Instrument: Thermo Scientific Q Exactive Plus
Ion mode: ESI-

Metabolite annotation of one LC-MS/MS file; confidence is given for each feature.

{"spectrumId": "F1", "pepmass": 209.0932, "precursorCharge": "1-", "rtSeconds": 290, "energy": 30, "peaks": {"66.035": [100, "C4H4N-"], "94.030": [22, "C5H4NO-"]}}
Assignment: Ion C10H13N2O3-, likely [M-H]- of C10H14N2O3; structure open. Class: Carboxylic acids and derivatives. Estimated probability 0.97.
Ranked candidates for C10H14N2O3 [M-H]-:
0.40 3-methyl-2-(1H-pyrrole-2-carbonylamino)butanoic acid, CC(C)C(NC(=O)c1ccc[nH]1)C(=O)O
0.05 1-(6-hydroxy-3-pyridyl)-4-(methylamino)butan-1-one, CNCCCC(=O)c1ccc(O)nc1O
0.03 CC(C)C(N)C(=O)n1cccc1C(=O)O (in silico)
0.52 not listed

{"spectrumId": "F2", "pepmass": 188.0353, "precursorCharge": "1-", "rtSeconds": 292, "energy": 30, "peaks": {"144.045": [100, "C9H6NO-"], "188.035": [6, "C10H6NO3- precursor"]}}
Assignment: Ion C10H6NO3-, likely [M-H]- of C10H7NO3; structure open. Estimated probability 0.99.
Ranked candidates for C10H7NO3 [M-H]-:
0.17 Kynurenic acid, O=C(O)c1cc(=O)c2ccccc2[nH]1
0.83 not listed

{"spectrumId": "F3", "pepmass": 295.1146, "precursorCharge": "1-", "rtSeconds": 292, "energy": 30, "peaks": {"61.988": 100, "88.040": [6, "C3H6NO2-"], "183.114": [7, "C9H15N2O2-"], "227.104": 18}}
Assignment: Formula only (level 4): ion C10H19N2O8-; adduct uncertain.

{"spectrumId": "F4", "pepmass": 137.0244, "precursorCharge": "1-", "rtSeconds": 293, "energy": 30, "peaks": {"93.034": [100, "C6H5O-"], "94.030": 28, "97.070": 22, "137.025": [21, "C7H5O3- precursor"]}}
Assignment: Ion C7H5O3-, likely [M-H]- of C7H6O3; structure open. Estimated probability 0.92.
Ranked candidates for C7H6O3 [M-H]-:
0.36 Salicylic acid, O=C(O)c1ccccc1O
0.07 4-Hydroxybenzoic acid, O=C(O)c1ccc(O)cc1
0.04 3-hydroxybenzoic acid, O=C(O)c1cccc(O)c1
0.53 not listed

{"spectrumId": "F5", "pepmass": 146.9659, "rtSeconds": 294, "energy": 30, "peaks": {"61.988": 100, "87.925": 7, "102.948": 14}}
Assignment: No annotation.

{"spectrumId": "F6", "pepmass": 300.1199, "precursorCharge": "1-", "rtSeconds": 295, "energy": 30, "peaks": {"71.014": [12, "C3H3O2-"], "88.040": [12, "C3H6NO2-"], "113.072": [5, "C5H9N2O-"], "115.003": [38, "C4H3O4-"], "139.088": [9, "C7H11N2O-"], "141.103": [14, "C7H13N2O-"], "167.082": [8, "C8H11N2O2-"], "184.109": [40, "C8H14N3O2-"], "185.093": [24, "C8H13N2O3-"], "212.140": [8, "C10H18N3O2-"], "213.124": [6, "C10H17N2O3-"], "256.130": [9, "C11H18N3O4-"], "282.110": [4, "C12H16N3O5-"], "300.120": [100, "C12H18N3O6- precursor"]}}
Assignment: Ion C12H18N3O6-, likely [M-H]- of C12H19N3O6; structure open. Estimated probability 1.00.

{"spectrumId": "F7", "pepmass": 451.1356, "precursorCharge": "1-", "rtSeconds": 297, "energy": 30, "peaks": {"67.994": 20, "71.014": [10, "C3H3O2-"], "88.040": [32, "C3H6NO2-"], "101.024": [5, "C4H5O3-"], "114.020": [4, "C4H4NO3-"], "115.003": [15, "C4H3O4-"], "132.030": [38, "C4H6NO4-"], "156.046": [4, "C10H6NO-"], "173.072": [54, "C10H9N2O-"], "292.119": [7, "C15H18NO5-"], "335.124": [12, "C16H19N2O6-"], "336.112": 4, "407.146": [4, "C19H23N2O8-"], "451.135": [100, "C20H23N2O10- precursor"]}}
Assignment: Ion formula C20H23N2O10-; adduct and structure open. Estimated probability 1.00.

{"spectrumId": "F8", "pepmass": 239.1037, "precursorCharge": "1-", "rtSeconds": 306, "energy": 30, "peaks": {"66.035": [23, "C4H4N-"], "68.952": 13, "195.114": [100, "C10H15N2O2-"], "196.118": 5, "239.104": [47, "C11H15N2O4- precursor"]}}
Assignment: Ion C11H15N2O4-, likely [M-H]- of C11H16N2O4; structure open. Class: Carboxylic acids and derivatives. Estimated probability 0.99.
Ranked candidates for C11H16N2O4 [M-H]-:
0.17 NC(CCCCn1cccc1C(=O)O)C(=O)O (in silico)
0.83 not listed

{"spectrumId": "F9", "pepmass": 269.0416, "precursorCharge": "1-", "rtSeconds": 313, "energy": 30, "peaks": {"61.988": 100, "145.062": 7, "162.055": [5, "C9H8NO2-"], "206.046": 11}}
Assignment: Ion formula C10H9N2O7-; adduct and structure open. Estimated probability 0.98.

{"spectrumId": "F10", "pepmass": 267.0988, "precursorCharge": "1-", "rtSeconds": 320, "energy": 30, "peaks": {"94.030": [100, "C5H4NO-"], "128.072": [8, "C6H10NO2-"], "145.062": [15, "C5H9N2O3-"], "223.109": [67, "C11H15N2O3-"], "267.099": [12, "C12H15N2O5- precursor"]}}
Assignment: Ion C12H15N2O5-, likely [M-H]- of C12H16N2O5; structure open. Class: Carboxylic acids and derivatives. Estimated probability 0.97.
Ranked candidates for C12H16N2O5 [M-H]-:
0.18 NC(CCCCn1cc(C(=O)O)ccc1=O)C(=O)O
0.15 NC(CCCCn1c(C=O)ccc1C(=O)O)C(=O)O (in silico)
0.67 not listed

{"spectrumId": "F11", "pepmass": 261.0881, "precursorCharge": "1-", "rtSeconds": 324, "energy": 30, "peaks": {"70.030": [40, "C3H4NO-"], "91.055": [47, "C7H7-"], "98.025": [13, "C4H4NO2-"], "114.056": [100, "C5H8NO2-"], "125.036": [6, "C5H5N2O2-"], "126.043": [12, "C5H6N2O2-•"], "130.087": 8, "135.045": [5, "C8H7O2-"], "146.061": [61, "C9H8NO-"], "217.098": [26, "C12H13N2O2-"], "261.088": [52, "C13H13N2O4- precursor"]}}
Assignment: Ion formula C13H13N2O4-; adduct and structure open. Class: Carboxylic acids and derivatives. Estimated probability 1.00.

{"spectrumId": "F12", "pepmass": 465.1513, "precursorCharge": "1-", "rtSeconds": 325, "energy": 30, "peaks": {"65.008": 3, "89.874": 3, "101.024": [6, "C4H5O3-"], "102.056": [18, "C4H8NO2-"], "128.035": [41, "C5H6NO3-"], "130.065": [4, "C9H8N-"], "146.046": [42, "C5H8NO4-"], "230.126": 3, "292.118": [14, "C15H18NO5-"], "336.108": [9, "C16H18NO7-"], "363.019": 3, "465.150": [100, "C21H25N2O10- precursor"]}}
Assignment: Ion formula C21H25N2O10-; adduct and structure open. Estimated probability 1.00.

{"spectrumId": "F13", "pepmass": 324.1088, "precursorCharge": "1-", "rtSeconds": 326, "energy": 30, "peaks": {"59.014": [5, "C2H3O2-"], "61.988": 9, "116.050": [21, "C8H6N-"], "154.062": 3, "158.061": [12, "C10H8NO-"], "170.062": [3, "C11H8NO-"], "172.076": [3, "C11H10NO-"], "186.056": [11, "C11H8NO2-"], "188.072": [23, "C11H10NO2-"], "204.066": [62, "C11H10NO3-"], "205.070": 4, "246.077": [3, "C13H12NO4-"], "306.098": [5, "C15H16NO6-"], "324.108": [100, "C15H18NO7- precursor"]}}
Assignment: Ion formula C15H18NO7-; adduct and structure open. Estimated probability 1.00.

{"spectrumId": "F14", "pepmass": 245.0126, "precursorCharge": "1-", "rtSeconds": 329, "energy": 30, "peaks": {"79.957": 7, "119.050": [18, "C8H7O-"], "121.066": [16, "C8H9O-"], "165.056": [66, "C9H9O3-"], "166.059": 3, "245.012": [100, "C9H9O6S- precursor"]}}
Assignment: Ion C9H9O6S-, likely [M-H]- of C9H10O6S; structure open. Estimated probability 0.99.
Ranked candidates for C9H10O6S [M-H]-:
0.13 2-[4-(sulfooxy)phenyl]propanoic acid, CC(C(=O)O)c1ccc(OS(=O)(=O)O)cc1
0.12 3-[4-(sulfooxy)phenyl]propanoic acid, O=C(O)CCc1ccc(OS(=O)(=O)O)cc1
0.11 3-(3-Hydroxyphenyl)propionic acid sulfate, O=C(O)CCc1cccc(OS(=O)(=O)O)c1
0.64 not listed

{"spectrumId": "F15", "pepmass": 315.0545, "precursorCharge": "1-", "rtSeconds": 333, "energy": 30, "peaks": {"120.996": [100, "C3H5O3S-"], "130.087": 7, "134.037": 8, "149.060": [19, "C9H9O2-"], "193.051": [4, "C10H9O4-"], "243.172": 10}}
Assignment: Ion C13H15O7S-, likely [M-H]- of C13H16O7S; structure open. Estimated probability 0.96.
Ranked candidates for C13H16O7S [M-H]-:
0.16 COc1cc(C(CC(=O)O)SCC(O)C(=O)O)ccc1O (in silico)
0.84 not listed

{"spectrumId": "F16", "pepmass": 275.1040, "precursorCharge": "1-", "rtSeconds": 337, "energy": 30, "peaks": {"59.014": [4, "C2H3O2-"], "71.014": [16, "C3H3O2-"], "91.077": 4, "124.028": [13, "C5H4N2O2-•"], "127.051": [3, "C5H7N2O2-"], "140.059": [4, "C6H8N2O2-•"], "146.061": [4, "C9H8NO-"], "187.006": 5, "188.108": [7, "C12H14NO-"], "203.083": [19, "C11H11N2O2-"], "215.083": [24, "C12H11N2O2-"], "231.114": [17, "C13H15N2O2-"], "257.093": [5, "C14H13N2O3-"], "275.104": [100, "C14H15N2O4- precursor"]}}
Assignment: Ion formula C14H15N2O4-; adduct and structure open. Estimated probability 1.00.

{"spectrumId": "F17", "pepmass": 223.1091, "precursorCharge": "1-", "rtSeconds": 338, "energy": 30, "peaks": {"66.035": [97, "C4H4N-"], "94.030": [100, "C5H4NO-"], "179.119": [4, "C10H15N2O-"]}}
Assignment: Ion C11H15N2O3-, likely [M-H]- of C11H16N2O3; structure open. Estimated probability 0.98.
Ranked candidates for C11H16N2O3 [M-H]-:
0.11 2-amino-6-(2-formylpyrrol-1-yl)hexanoic acid, NC(CCCCn1cccc1C=O)C(=O)O
0.89 not listed

{"spectrumId": "F18", "pepmass": 304.1040, "precursorCharge": "1-", "rtSeconds": 340, "energy": 30, "peaks": {"94.030": [15, "C5H4NO-"], "96.045": [11, "C5H6NO-"], "96.960": 8, "109.017": [19, "C5H3NO2-•"], "110.025": [7, "C5H4NO2-"], "111.009": [10, "C5H3O3-"], "123.032": [14, "C6H5NO2-•"], "156.103": [26, "C8H14NO2-"], "180.103": [27, "C10H14NO2-"], "198.114": [10, "C10H16NO3-"], "200.093": [10, "C9H14NO4-"], "224.093": [100, "C11H14NO4-"], "268.083": 5, "304.104": [7, "C12H18NO8- precursor"]}}
Assignment: Ion C12H18NO8-, likely [M-H]- of C12H19NO8; structure open. Class: Carboxylic acids and derivatives. Estimated probability 0.97.
Ranked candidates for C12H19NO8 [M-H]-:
0.07 CC(C)CC(NC(=O)C(O)(CC(=O)O)CC(=O)O)C(=O)O (in silico)
0.05 CCC(C)C(NC(=O)C(O)(CC(=O)O)CC(=O)O)C(=O)O (in silico)
0.04 CCC(C)C(NC(=O)CC(O)(CC(=O)O)C(=O)O)C(=O)O (in silico)
0.84 not listed

{"spectrumId": "F19", "pepmass": 179.0352, "precursorCharge": "1-", "rtSeconds": 343, "energy": 30, "peaks": {"90.998": 5, "134.988": 14, "135.045": [100, "C8H7O2-"], "179.035": [30, "C9H7O4- precursor"]}}
Assignment: Ion C9H7O4-, likely [M-H]- of C9H8O4; structure open. Estimated probability 0.99.

{"spectrumId": "F20", "pepmass": 363.1199, "precursorCharge": "1-", "rtSeconds": 351, "energy": 30, "peaks": {"108.046": [4, "C6H6NO-"], "136.076": [17, "C8H10NO-"], "138.056": [37, "C7H8NO2-"], "242.105": [12, "C14H14N2O2-•"], "257.129": [100, "C15H17N2O2-"], "345.108": [27, "C17H17N2O6-"], "363.120": [14, "C17H19N2O7- precursor"]}}
Assignment: Ion formula probably C17H19N2O7-. Estimated probability 0.57.
